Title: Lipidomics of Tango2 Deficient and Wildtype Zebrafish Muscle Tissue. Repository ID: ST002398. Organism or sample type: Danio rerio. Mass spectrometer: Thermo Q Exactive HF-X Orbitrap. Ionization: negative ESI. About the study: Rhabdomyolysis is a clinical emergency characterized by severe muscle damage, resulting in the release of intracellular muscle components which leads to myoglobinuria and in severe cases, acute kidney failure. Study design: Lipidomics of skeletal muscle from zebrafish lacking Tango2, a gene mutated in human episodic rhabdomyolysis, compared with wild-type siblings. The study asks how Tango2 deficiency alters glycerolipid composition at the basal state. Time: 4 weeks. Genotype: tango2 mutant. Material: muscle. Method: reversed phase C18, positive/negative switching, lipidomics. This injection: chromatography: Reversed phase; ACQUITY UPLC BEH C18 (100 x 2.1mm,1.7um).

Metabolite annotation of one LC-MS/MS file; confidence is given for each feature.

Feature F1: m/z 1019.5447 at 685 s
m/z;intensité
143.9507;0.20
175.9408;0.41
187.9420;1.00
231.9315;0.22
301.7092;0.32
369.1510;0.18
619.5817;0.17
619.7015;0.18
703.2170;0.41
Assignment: Unassigned.

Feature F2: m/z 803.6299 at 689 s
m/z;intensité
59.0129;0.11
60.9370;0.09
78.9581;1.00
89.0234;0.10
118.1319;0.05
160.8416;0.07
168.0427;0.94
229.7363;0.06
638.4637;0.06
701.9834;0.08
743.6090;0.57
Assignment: SM 38:1;O2, C43H87N2O6P, [M+HCOO]-; sphingomyelin by its class-specific fragments. Only the total of carbons and double bonds is known.
Peaks: 168.0427 = C8H8O4-•; 743.6090 = C42H84N2O6P-

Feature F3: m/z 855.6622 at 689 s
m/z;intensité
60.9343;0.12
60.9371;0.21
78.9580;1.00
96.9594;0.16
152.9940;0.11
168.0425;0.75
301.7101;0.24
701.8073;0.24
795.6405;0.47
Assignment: SM 42:3;O2, C47H91N2O6P, [M+HCOO]-; sphingomyelin by its class-specific fragments.
Peaks: 795.6405 = C46H88N2O6P-

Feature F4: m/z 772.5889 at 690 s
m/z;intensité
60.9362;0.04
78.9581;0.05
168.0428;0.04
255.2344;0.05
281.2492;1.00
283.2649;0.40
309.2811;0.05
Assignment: Ion C43H83NO8P-, likely [M-H]- of C43H84NO8P; structure open. Likely class: Glycerophospholipids. Confidence 0.99.
Structure candidates for C43H84NO8P [M-H]-, most likely first: PE-NMe2(18:1(11Z)/18:0), CCCCCCC=CCCCCCCCCCC(=O)OCC(COP(=O)(O)OCCN(C)C)OC(=O)CCCCCCCCCCCCCCCCC: 7%; CCCCCCCCC=CCCCCCCCC(=O)OC(COC(=O)CCCCCCCCCCCCCCCCC)COP(=O)([O-])OC[N+](C)(C)C: 4%; something else: 89%
Peaks: 255.2344 = C16H31O2-; 281.2492 = C18H33O2-; 283.2649 = C18H35O2-; 309.2811 = C20H37O2-

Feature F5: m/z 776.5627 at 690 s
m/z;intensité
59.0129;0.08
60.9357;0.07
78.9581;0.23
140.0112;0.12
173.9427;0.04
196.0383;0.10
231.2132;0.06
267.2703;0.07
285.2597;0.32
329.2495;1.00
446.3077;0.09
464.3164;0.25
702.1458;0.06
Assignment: Ion C45H79NO7P-, likely [M-H]- of C45H80NO7P; structure open. Likely class: Glycerophospholipids. Confidence 1.00.
Peaks: 140.0112 = C6H4O4-•; 196.0383 = C5H11NO5P-; 231.2132 = C17H27-; 267.2703 = C18H35O-; 285.2597 = C21H33-; 329.2495 = C22H33O2-; 446.3077 = C23H45NO5P-; 464.3164 = C23H47NO6P-

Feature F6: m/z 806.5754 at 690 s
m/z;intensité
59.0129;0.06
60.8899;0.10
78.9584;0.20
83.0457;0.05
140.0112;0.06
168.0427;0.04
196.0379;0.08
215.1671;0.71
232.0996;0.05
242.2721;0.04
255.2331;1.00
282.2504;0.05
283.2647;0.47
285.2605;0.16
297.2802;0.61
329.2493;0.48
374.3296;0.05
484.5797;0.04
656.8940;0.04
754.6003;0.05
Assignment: Fragments are those of a phosphatidylethanolamine. Mass fits PE 19:0_22:5, C46H82NO8P, as [M-H]-. Chain lengths come from the fragments; sn-positions and double-bond positions are open.
Peaks: 196.0379 = C5H11NO5P-; 215.1671 = C12H23O3-; 232.0996 = C13H14NO3-; 255.2331 = C16H31O2-; 283.2647 = C18H35O2-; 285.2605 = C21H33-; 297.2802 = C19H37O2-; 329.2493 = C22H33O2-; 374.3296 = C21H44NO4-

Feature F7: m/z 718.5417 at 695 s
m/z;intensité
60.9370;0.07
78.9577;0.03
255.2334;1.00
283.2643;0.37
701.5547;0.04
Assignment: [M-H]- of PE 34:0, C39H78NO8P. Confidence 0.99.
Peaks: 255.2334 = C16H31O2-

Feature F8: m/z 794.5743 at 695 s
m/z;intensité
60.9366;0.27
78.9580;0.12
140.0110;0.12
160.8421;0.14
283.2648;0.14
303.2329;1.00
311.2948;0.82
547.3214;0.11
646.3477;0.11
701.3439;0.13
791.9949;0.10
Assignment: Head-group and chain ions give phosphatidylethanolamine: PE 20:0_20:4, C45H82NO8P, [M-H]-.
Peaks: 283.2648 = C18H35O2-

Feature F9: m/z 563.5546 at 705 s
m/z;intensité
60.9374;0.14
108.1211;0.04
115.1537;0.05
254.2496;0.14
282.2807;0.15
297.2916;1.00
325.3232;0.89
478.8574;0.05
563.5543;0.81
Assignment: Ion C36H71N2O2-, likely [M-H]- of C36H72N2O2; structure open. Confidence 0.97.
Structure candidates for C36H72N2O2 [M-H]-, most likely first: N-[2-(hexadecanoylamino)ethyl]octadecanamide, CCCCCCCCCCCCCCCCCC(=O)NCCNC(=O)CCCCCCCCCCCCCCC: 46%; something else: 54%
Peaks: 254.2496 = C16H32NO-; 282.2807 = C18H36NO-; 297.2916 = C18H37N2O-; 325.3232 = C20H41N2O-; 563.5543 = C36H71N2O2- precursor

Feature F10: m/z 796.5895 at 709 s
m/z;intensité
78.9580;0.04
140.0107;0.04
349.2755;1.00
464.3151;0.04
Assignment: Ion C45H83NO8P-, likely [M-H]- of C45H84NO8P; structure open. Likely class: Glycerophospholipids. Confidence 0.92.
Structure candidates for C45H84NO8P [M-H]-, most likely first: CCCCCCCCCCCCCCCCC=COC(COC(=O)CCCCCCCCCCc1oc(CCCCC)c(C)c1C)COP(=O)(O)OCCN (in silico): 9%; CCCCCCCCCCCCCCCCC=COCC(COP(=O)(O)OCCN)OC(=O)CCCCCCCCCCc1oc(CCCCC)c(C)c1C (in silico): 4%; something else: 87%
Peaks: 349.2755 = C22H37O3-; 464.3151 = C23H47NO6P-

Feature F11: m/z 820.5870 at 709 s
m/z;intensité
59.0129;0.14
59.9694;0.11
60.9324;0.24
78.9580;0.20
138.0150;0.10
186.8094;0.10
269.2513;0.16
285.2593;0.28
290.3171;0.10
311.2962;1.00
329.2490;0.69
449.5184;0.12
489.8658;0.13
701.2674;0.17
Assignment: [M-H]- of PE 42:5, C47H84NO8P. Confidence 1.00.
Peaks: 285.2593 = C21H33-; 311.2962 = C20H39O2-; 329.2490 = C22H33O2-

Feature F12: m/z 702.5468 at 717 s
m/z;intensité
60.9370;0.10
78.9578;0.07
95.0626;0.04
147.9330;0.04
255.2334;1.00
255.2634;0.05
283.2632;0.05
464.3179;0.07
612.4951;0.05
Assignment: Ion C39H77NO7P-, likely [M-H]- of C39H78NO7P; structure open. Likely class: Glycerophospholipids. Confidence 0.96.
Peaks: 255.2334 = C16H31O2-; 464.3179 = C23H47NO6P-

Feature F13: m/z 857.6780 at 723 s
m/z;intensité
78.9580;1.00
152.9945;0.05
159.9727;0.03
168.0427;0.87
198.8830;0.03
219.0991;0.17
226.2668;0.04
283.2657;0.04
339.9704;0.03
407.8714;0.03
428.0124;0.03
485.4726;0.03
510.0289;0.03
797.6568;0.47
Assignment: Lipid: SM 42:2;O2 (C47H93N2O6P, [M+HCOO]-).
Peaks: 168.0427 = C8H8O4-•; 219.0991 = C8H15N2O5-; 797.6568 = C46H90N2O6P-

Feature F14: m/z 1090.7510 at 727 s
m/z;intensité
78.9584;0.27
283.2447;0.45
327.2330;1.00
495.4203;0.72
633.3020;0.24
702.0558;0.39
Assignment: [M+HCOO]- of PC 56:12, C64H104NO8P. Confidence 0.92.
Peaks: 283.2447 = C21H31-; 327.2330 = C15H36O5P-; 495.4203 = C27H60O5P-; 633.3020 = C37H46O7P-

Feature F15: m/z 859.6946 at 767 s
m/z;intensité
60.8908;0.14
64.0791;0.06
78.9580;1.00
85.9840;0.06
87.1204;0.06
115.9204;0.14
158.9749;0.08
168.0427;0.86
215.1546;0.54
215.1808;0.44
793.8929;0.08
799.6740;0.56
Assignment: Lipid: SM 42:1;O2 (C47H95N2O6P, [M+HCOO]-). Sum composition; the individual chains are not resolved.
Peaks: 168.0427 = C8H8O4-•; 215.1808 = C16H23-; 799.6740 = C46H92N2O6P-
